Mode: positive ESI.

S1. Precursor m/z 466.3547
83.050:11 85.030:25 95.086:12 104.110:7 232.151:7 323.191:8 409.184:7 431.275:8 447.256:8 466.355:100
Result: Lipid: CAR 20:3;O (C27H47NO5, [M+H]+). Only the carbons, unsaturation and extra oxygens of the chain are known. Eluted at 452 s.
Annotated peaks: m/z 83.050 C5H7O+ | m/z 85.030 C4H5O2+ | m/z 95.086 C7H11+ | m/z 466.355 C27H48NO5+ (precursor)

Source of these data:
Organism: Homo sapiens
Instrument: maXis 4G
Preparation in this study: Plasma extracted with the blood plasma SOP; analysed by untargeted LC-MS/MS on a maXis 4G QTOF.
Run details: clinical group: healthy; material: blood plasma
Title: Nobel twin study blood plasma
Tags: blood, serum, twins, NAFLD, Cirrhosis
